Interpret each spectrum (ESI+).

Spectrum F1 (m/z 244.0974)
244.097, 1000 precursor
96.045, 593 C5H6NO+
131.049, 525 C9H7O+
103.055, 421 C8H7+
107.050, 246 C7H7O+
149.060, 78 C9H9O2+
166.123, 73
84.081, 61
70.066, 58 C4H8N+
79.055, 45 C6H7+
Annotation: Ion formula C14H14NO3+; adduct and structure open. Eluted at 125 s.
Candidates for C14H14NO3 [M]+, with the chance of each: 30% 2-(3-hydroxypyridin-1-ium-1-yl)-3-phenylpropanoate, O=C(O)C(Cc1ccccc1)[n+]1cccc(O)c1 | 70% none of these

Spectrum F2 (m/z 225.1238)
225.124, 1000 precursor
207.113, 677 C11H15N2O2+
179.118, 668 C10H15N2O+
161.107, 360 C10H13N2+
189.103, 213 C11H13N2O+
84.081, 81 C5H10N+
153.102, 74 C8H13N2O+
211.071, 67
109.076, 56 C6H9N2+
82.066, 53 C5H8N+
Annotation: Ion formula C11H17N2O3+; adduct and structure open. Eluted at 121 s.

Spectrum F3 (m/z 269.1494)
269.151, 1000 precursor
233.129, 559 C13H17N2O2+
205.134, 543 C12H17N2O+
251.139, 437 C13H19N2O3+
84.081, 404 C5H10N+
120.081, 356 C8H10N+
110.072, 256
86.097, 195 C5H12N+
70.066, 167 C4H8N+
129.103, 163 C6H13N2O+
Annotation: Ion C13H21N2O4+, likely [M+H]+ of C13H20N2O4; structure open. Eluted at 128 s.

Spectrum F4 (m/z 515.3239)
206.118, 1000 C12H16NO2+
515.324, 553 precursor
277.192, 371 C16H25N2O2+
222.113, 308 C12H16NO3+
293.186, 215 C16H25N2O3+
149.060, 130 C9H9O2+
84.081, 114 C5H10N+
70.066, 85 C4H8N+
86.097, 81 C5H12N+
129.103, 64 C6H13N2O+
Annotation: Ion C28H43N4O5+, likely [M+H]+ of C28H42N4O5; structure open. Eluted at 127 s.
Candidates for C28H42N4O5 [M+H]+, with the chance of each: 7% NCCCN(CCCCNCCCNC(=O)CCc1cccc(O)c1)C(=O)CCc1ccc(O)c(O)c1 (in silico) | 6% O=C(CCc1ccc(O)cc1)NCCCNCCCCNCCCNC(=O)CCc1ccc(O)c(O)c1 (in silico) | 4% NCCCN(CCCCNCCCNC(=O)CCc1ccc(O)cc1)C(=O)CCc1ccc(O)c(O)c1 (in silico) | 83% none of these

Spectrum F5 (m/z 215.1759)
145.134, 1000 C7H17N2O+
86.097, 973 C5H12N+
128.107, 634 C7H14NO+
215.176, 514 precursor
159.149, 411 C8H19N2O+
142.123, 321 C8H16NO+
156.138, 225 C9H18NO+
173.165, 192 C9H21N2O+
70.066, 79 C4H8N+
169.086, 76
Annotation: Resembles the [M+H]+ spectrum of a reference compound (CCC(=O)NCCCCCNC(C)=O, m/z 201.1598); the precursor differs by +CH2. Ion C11H23N2O2+, neutral C11H22N2O2. Suggests one more CH2 (methylated form or homolog). The link is tentative. Eluted at 126 s.

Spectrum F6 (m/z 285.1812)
96.045, 1000 C5H6NO+
250.144, 948 C14H20NO3+
166.123, 917 C10H16NO+
285.183, 763 precursor
268.154, 584 C14H22NO4+
249.160, 422 C14H21N2O2+
84.082, 389 C5H10N+
154.123, 346 C9H16NO+
70.066, 263 C4H8N+
86.097, 192 C5H12N+
Annotation: Ion formula C14H25N2O4+; adduct and structure open. Eluted at 127 s.

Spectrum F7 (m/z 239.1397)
221.129, 1000 C12H17N2O2+
175.123, 394 C11H15N2+
239.139, 240 precursor
107.061, 72 C6H7N2+
84.081, 41 C5H10N+
Annotation: Ion C12H19N2O3+, likely [M+H]+ of C12H18N2O3; structure open. Class: Carboxylic acids and derivatives. Eluted at 121 s.

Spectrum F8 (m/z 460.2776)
86.097, 1000 C5H12N+
159.113, 452 C7H15N2O2+
187.108, 368 C8H15N2O3+
84.081, 288 C5H10N+
72.081, 226 C4H10N+
70.066, 205 C4H8N+
185.129, 199 C9H17N2O2+
300.192, 182 C14H26N3O4+
129.103, 152 C6H13N2O+
116.071, 112 C5H10NO2+
Annotation: Ion C20H38N5O7+, likely [M+H]+ of C20H37N5O7; structure open. Eluted at 124 s.
Candidates for C20H37N5O7 [M+H]+, with the chance of each: 11% CCC(C)C(NC(=O)C(NC(=O)C(N)CO)C(C)C)C(=O)NC(C)C(=O)NC(C)C(=O)O (in silico) | 89% none of these

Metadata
Organism: Homo sapiens
MS platform: Q Exactive
Study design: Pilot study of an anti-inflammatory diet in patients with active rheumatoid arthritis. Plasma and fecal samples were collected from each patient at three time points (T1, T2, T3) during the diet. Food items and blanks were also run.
Sample metadata: material: feces; clinical group: rheumatoid arthritis; method: C18 reverse phase, ESI positive, Q Exactive; extract: methanol-water (1:1); time: visit T1; treatment: anti-inflammatory diet
Dataset: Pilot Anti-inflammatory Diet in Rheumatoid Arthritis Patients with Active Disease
Keywords: rheumatoid arthritis, diet
